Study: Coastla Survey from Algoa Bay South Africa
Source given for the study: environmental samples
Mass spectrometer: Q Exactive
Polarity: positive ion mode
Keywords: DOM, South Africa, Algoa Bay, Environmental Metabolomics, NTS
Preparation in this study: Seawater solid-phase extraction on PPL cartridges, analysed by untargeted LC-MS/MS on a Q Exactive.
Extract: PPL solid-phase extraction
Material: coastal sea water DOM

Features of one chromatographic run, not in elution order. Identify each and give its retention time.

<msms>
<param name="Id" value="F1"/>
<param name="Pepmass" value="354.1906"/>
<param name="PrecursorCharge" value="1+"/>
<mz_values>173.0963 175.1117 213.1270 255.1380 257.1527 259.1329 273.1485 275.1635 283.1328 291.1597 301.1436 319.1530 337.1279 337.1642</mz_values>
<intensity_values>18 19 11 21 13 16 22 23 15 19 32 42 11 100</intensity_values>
<assignment>"C12H13O+" "C12H15O+" "C15H17O+" "C17H19O2+ (loss of CH9NO4)" "" "C16H19O3+ (loss of C2H9NO3)" "C17H21O3+ (loss of CH7NO3)" "" "C18H19O3+ (loss of H9NO3)" "C17H23O4+ (loss of CH5NO2)" "C18H21O4+ (loss of 2 H2O + NH3)" "" "" "C18H25O6+ (loss of NH3)"</assignment>
</msms>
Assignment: C18H28NO6+; most likely C18H24O6 as [M+NH4]+. No structure assigned. Confidence 0.99. RT 5.3 min.

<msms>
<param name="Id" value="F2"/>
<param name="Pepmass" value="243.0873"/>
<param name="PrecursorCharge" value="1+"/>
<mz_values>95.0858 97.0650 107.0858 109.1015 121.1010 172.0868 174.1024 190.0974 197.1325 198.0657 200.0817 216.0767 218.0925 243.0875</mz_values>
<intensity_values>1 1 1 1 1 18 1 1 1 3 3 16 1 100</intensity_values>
<assignment>"" "" "" "" "" "C10H10N3+ (loss of C2HNO2)" "" "" "" "C11H8N3O+ (loss of CH3NO)" "C11H10N3O+ (loss of HNCO)" "C11H10N3O2+ (loss of HCN)" "" "C12H11N4O2+ (precursor)"</assignment>
</msms>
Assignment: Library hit: lumichrome; C12H10N4O2; [M+H]+; Cc1cc2nc3[nH]c(=O)[nH]c(=O)c3nc2cc1C. RT 5.2 min.

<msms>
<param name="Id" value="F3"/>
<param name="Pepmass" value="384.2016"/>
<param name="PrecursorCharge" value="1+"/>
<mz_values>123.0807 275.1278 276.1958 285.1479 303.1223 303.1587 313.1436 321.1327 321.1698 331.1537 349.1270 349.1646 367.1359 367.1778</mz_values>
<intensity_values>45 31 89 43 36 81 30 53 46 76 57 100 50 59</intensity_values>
<assignment>"C8H11O+" "C16H19O4+" "C17H26NO2+" "" "C17H19O5+ (loss of C2H11NO2)" "C18H23O4+ (loss of CH7NO3)" "C19H21O4+ (loss of H9NO3)" "C17H21O6+ (loss of C2H9NO)" "C18H25O5+ (loss of CH5NO2)" "C19H23O5+ (loss of 2 H2O + NH3)" "" "C19H25O6+ (loss of H2O + NH3)" "" ""</assignment>
</msms>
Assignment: The ion is C19H30NO7+. Confidence 1.00. RT 5.5 min.

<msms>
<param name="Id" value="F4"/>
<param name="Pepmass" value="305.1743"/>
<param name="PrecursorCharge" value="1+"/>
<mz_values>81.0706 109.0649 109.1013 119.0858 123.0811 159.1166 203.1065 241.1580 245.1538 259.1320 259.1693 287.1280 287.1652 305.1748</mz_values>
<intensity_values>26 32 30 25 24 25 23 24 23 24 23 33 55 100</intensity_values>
<assignment>"C6H9+" "C7H9O+" "C8H13+" "C9H11+" "C8H11O+" "" "C13H15O2+" "" "C16H21O2+ (loss of C2H4O2)" "" "C17H23O2+ (loss of CH2O2)" "" "C18H23O3+ (loss of H2O)" "C18H25O4+ (precursor)"</assignment>
</msms>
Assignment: The ion is C18H25O4+. Confidence 0.99. RT 5.6 min.

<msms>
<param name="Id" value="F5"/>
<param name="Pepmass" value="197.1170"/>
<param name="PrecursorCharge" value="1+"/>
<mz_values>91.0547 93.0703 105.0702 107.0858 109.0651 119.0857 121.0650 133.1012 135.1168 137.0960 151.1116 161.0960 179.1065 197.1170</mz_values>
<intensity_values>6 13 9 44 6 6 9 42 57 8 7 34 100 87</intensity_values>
<assignment>"C7H7+" "C7H9+" "C8H9+ (loss of C3H8O3)" "C8H11+ (loss of C3H6O3)" "C7H9O+ (loss of C4H8O2)" "C9H11+ (loss of C2H6O3)" "C8H9O+ (loss of C3H8O2)" "" "C10H15+ (loss of CH2O3)" "C9H13O+ (loss of C2H4O2)" "C10H15O+ (loss of CH2O2)" "C11H13O+ (loss of 2 H2O)" "C11H15O2+ (loss of H2O)" "C11H17O3+ (precursor)"</assignment>
</msms>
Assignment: Neutral formula C11H16O3 ([M+H]+); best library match Loliolide, SMILES CC1(C)CC(O)CC2(C)OC(=O)C=C12. RT 5.0 min.

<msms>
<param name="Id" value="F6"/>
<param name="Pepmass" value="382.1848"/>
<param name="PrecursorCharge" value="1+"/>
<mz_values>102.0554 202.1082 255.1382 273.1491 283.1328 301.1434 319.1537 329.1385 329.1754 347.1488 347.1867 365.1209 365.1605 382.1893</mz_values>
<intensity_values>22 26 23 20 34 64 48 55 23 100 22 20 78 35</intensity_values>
<assignment>"" "C9H16NO4+" "C17H19O2+" "C17H21O3+" "C18H19O3+ (loss of CH9NO4)" "C18H21O4+ (loss of CH7NO3)" "C18H23O5+ (loss of CH5NO2)" "C19H21O5+ (loss of 2 H2O + NH3)" "" "C19H23O6+ (loss of H2O + NH3)" "" "" "C19H25O7+ (loss of NH3)" "C19H28NO7+ (precursor)"</assignment>
</msms>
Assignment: The ion is C19H28NO7+. Confidence 1.00. RT 5.2 min.

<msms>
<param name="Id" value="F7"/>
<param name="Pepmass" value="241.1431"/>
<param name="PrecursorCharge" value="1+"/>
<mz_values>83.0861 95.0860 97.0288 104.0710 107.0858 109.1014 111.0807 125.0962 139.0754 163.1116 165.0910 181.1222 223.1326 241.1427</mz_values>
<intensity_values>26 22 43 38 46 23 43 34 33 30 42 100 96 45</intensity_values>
<assignment>"C6H11+" "C7H11+" "C5H5O2+" "" "C8H11+" "C8H13+" "C7H11O+" "C8H13O+" "C8H11O2+" "C11H15O+ (loss of C2H6O3)" "C10H13O2+ (loss of C3H8O2)" "C11H17O2+ (loss of C2H4O2)" "C13H19O3+ (loss of H2O)" "C13H21O4+ (precursor)"</assignment>
</msms>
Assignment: C13H21O4+; most likely C13H20O4 as [M+H]+. No structure assigned. Confidence 0.93. RT 4.9 min.

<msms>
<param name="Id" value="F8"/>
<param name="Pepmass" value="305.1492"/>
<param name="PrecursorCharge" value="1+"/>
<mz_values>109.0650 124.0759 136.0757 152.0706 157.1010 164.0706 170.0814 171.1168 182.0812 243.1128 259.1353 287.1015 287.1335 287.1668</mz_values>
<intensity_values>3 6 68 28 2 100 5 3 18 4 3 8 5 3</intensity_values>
<assignment>"" "C7H10NO+" "C8H10NO+" "C8H10NO2+" "" "C9H10NO2+" "C8H12NO3+" "" "C9H12NO3+" "C14H15N2O2+ (loss of C2H6O2)" "" "" "" ""</assignment>
</msms>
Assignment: The ion is C16H21N2O4+. Confidence 0.99. RT 4.7 min.

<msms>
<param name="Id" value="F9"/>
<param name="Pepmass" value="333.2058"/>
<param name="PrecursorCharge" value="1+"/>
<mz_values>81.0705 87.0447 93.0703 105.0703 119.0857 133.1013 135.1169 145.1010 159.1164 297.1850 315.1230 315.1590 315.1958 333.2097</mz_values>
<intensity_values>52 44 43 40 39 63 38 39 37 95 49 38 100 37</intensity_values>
<assignment>"C6H9+" "C4H7O2+" "C7H9+" "C8H9+" "C9H11+" "" "C10H15+" "" "" "C20H25O2+ (loss of 2 H2O)" "" "" "C20H27O3+ (loss of H2O)" "C20H29O4+ (precursor)"</assignment>
</msms>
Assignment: The ion is C20H29O4+. Confidence 0.99. RT 5.1 min.

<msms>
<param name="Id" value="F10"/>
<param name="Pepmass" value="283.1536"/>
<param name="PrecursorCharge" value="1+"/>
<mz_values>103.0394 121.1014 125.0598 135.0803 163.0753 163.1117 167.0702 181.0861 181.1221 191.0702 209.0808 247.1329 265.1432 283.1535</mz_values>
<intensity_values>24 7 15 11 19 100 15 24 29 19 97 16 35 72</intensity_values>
<assignment>"C4H7O3+" "" "C7H9O2+" "" "C10H11O2+" "C11H15O+" "C9H11O3+" "C10H13O3+" "C11H17O2+" "" "C11H13O4+ (loss of C4H10O)" "C15H19O3+ (loss of 2 H2O)" "C15H21O4+ (loss of H2O)" "C15H23O5+ (precursor)"</assignment>
</msms>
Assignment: C15H23O5+; most likely C15H22O5 as [M+H]+. No structure assigned. Confidence 0.94. RT 5.0 min.
Chance of each structure for C15H22O5 [M+H]+: artemisinin, CC1CCC2C(C)C(=O)OC3OC4(C)CCC1C32OO4, p=0.25; CC1CCC2C(C)C(=O)OC23C2OOC(C)(CCC13)O2, p=0.09; CC1CCC23OOC(C)(O2)C2OC3(C1)C(C)C(=O)C2C, p=0.06; Pleurospiroketal E, CC1=C2CCC(C)(O)C(O)C2OC12OC(C)(C)CC2=O, p=0.06; not listed, p=0.54

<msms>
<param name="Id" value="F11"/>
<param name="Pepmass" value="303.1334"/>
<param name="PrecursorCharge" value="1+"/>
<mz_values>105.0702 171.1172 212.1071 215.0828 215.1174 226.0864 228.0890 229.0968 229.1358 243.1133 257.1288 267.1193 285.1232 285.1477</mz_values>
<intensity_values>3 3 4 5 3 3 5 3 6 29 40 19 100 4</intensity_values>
<assignment>"" "" "C14H14NO+ (loss of C2H5NO3)" "C12H11N2O2+ (loss of C4H8O2)" "" "" "" "" "" "C14H15N2O2+ (loss of C2H4O2)" "C15H17N2O2+ (loss of CH2O2)" "" "C16H17N2O3+ (loss of H2O)" ""</assignment>
</msms>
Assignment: The ion is C16H19N2O4+. Confidence 1.00. RT 5.1 min.

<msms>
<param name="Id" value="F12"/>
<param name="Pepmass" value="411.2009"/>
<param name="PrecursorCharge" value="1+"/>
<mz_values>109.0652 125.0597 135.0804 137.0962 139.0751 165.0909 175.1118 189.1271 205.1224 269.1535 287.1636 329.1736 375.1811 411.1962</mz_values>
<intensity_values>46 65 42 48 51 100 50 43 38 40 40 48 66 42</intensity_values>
<assignment>"C7H9O+" "C7H9O2+" "" "C9H13O+" "C8H11O2+" "C10H13O2+" "C12H15O+" "C13H17O+" "C13H17O2+" "C18H21O2+" "" "" "C21H27O6+ (loss of 2 H2O)" ""</assignment>
</msms>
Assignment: C21H31O8+; most likely C21H30O8 as [M+H]+. No structure assigned. Confidence 0.80. RT 5.7 min.

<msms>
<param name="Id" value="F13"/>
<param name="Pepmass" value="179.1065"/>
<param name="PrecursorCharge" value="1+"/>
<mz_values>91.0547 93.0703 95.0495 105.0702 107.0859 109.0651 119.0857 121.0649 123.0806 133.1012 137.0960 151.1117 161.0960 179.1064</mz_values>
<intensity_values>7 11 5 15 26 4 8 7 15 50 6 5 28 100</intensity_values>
<assignment>"C7H7+ (loss of C4H8O2)" "C7H9+ (loss of C4H6O2)" "C6H7O+ (loss of C5H8O)" "C8H9+ (loss of C3H6O2)" "C8H11+ (loss of C3H4O2)" "C7H9O+ (loss of C4H6O)" "C9H11+ (loss of C2H4O2)" "C8H9O+ (loss of C3H6O)" "C8H11O+ (loss of C3H4O)" "" "C9H13O+ (loss of C2H2O)" "C10H15O+ (loss of CO)" "C11H13O+ (loss of H2O)" "C11H15O2+ (precursor)"</assignment>
</msms>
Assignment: The ion is C11H15O2+. Confidence 1.00. RT 4.9 min.

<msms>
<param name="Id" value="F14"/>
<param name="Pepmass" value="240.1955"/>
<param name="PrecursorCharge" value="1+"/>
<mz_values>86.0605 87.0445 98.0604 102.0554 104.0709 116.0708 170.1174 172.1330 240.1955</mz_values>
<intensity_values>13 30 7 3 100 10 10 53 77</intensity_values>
<assignment>"C4H8NO+" "C4H7O2+" "C5H8NO+" "" "C4H10NO2+" "C5H10NO2+" "C9H16NO2+ (loss of C5H10)" "C9H18NO2+ (loss of C5H8)" "C14H26NO2+ (precursor)"</assignment>
</msms>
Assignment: The ion is C14H26NO2+. Confidence 1.00. RT 4.9 min.

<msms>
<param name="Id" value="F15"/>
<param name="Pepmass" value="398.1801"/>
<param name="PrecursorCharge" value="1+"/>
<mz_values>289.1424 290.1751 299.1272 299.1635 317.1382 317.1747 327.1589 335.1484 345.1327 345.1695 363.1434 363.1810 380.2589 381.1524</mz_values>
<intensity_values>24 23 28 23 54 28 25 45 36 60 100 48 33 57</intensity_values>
<assignment>"" "C17H24NO3+" "C18H19O4+ (loss of CH9NO4)" "" "C18H21O5+ (loss of CH7NO3)" "" "" "C18H23O6+ (loss of CH5NO2)" "C19H21O6+ (loss of 2 H2O + NH3)" "" "C19H23O7+ (loss of H2O + NH3)" "" "" ""</assignment>
</msms>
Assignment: The ion is C19H28NO8+. Confidence 0.98. RT 5.2 min.

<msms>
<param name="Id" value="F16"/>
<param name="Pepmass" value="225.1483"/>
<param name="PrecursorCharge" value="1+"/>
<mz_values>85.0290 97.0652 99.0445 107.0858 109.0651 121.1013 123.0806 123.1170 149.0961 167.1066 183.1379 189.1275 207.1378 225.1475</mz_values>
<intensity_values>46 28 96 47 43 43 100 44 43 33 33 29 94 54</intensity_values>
<assignment>"C4H5O2+" "C6H9O+" "C5H7O2+" "C8H11+" "C7H9O+" "" "C8H11O+" "C9H15+" "C10H13O+ (loss of C3H8O2)" "C10H15O2+ (loss of C3H6O)" "C11H19O2+ (loss of C2H2O)" "C13H17O+ (loss of 2 H2O)" "C13H19O2+ (loss of H2O)" "C13H21O3+ (precursor)"</assignment>
</msms>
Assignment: C13H21O3+; most likely C13H20O3 as [M+H]+. No structure assigned. Confidence 0.82. RT 5.2 min.

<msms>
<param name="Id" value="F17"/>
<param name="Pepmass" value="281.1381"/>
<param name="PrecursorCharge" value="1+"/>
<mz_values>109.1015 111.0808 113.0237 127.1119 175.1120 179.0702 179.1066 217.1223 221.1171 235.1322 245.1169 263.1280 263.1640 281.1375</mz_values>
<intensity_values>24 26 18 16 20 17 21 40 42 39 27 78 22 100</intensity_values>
<assignment>"C8H13+" "C7H11O+" "C5H5O3+" "C8H15O+" "C12H15O+" "C10H11O3+" "C11H15O2+" "C14H17O2+ (loss of CH2O2 + H2O)" "C13H17O3+ (loss of C2H4O2)" "" "C15H17O3+ (loss of 2 H2O)" "C15H19O4+ (loss of H2O)" "" "C15H21O5+ (precursor)"</assignment>
</msms>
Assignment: The ion is C15H21O5+. Confidence 0.99. RT 5.2 min.

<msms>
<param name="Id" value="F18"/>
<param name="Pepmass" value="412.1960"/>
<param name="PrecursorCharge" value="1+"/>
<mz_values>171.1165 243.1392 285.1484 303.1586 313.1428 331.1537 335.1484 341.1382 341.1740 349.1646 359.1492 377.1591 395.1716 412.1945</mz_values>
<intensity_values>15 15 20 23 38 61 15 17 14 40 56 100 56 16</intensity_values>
<assignment>"C13H15+" "C16H19O2+" "C18H21O3+" "C18H23O4+" "" "C19H23O5+ (loss of CH7NO3)" "C18H23O6+ (loss of C2H7NO2)" "C20H21O5+ (loss of H9NO3)" "" "C19H25O6+ (loss of CH5NO2)" "C20H23O6+ (loss of 2 H2O + NH3)" "C20H25O7+ (loss of H2O + NH3)" "C20H27O8+ (loss of NH3)" "C20H30NO8+ (precursor)"</assignment>
</msms>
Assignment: C20H30NO8+; most likely C20H26O8 as [M+NH4]+. No structure assigned. Confidence 0.95. RT 5.5 min.
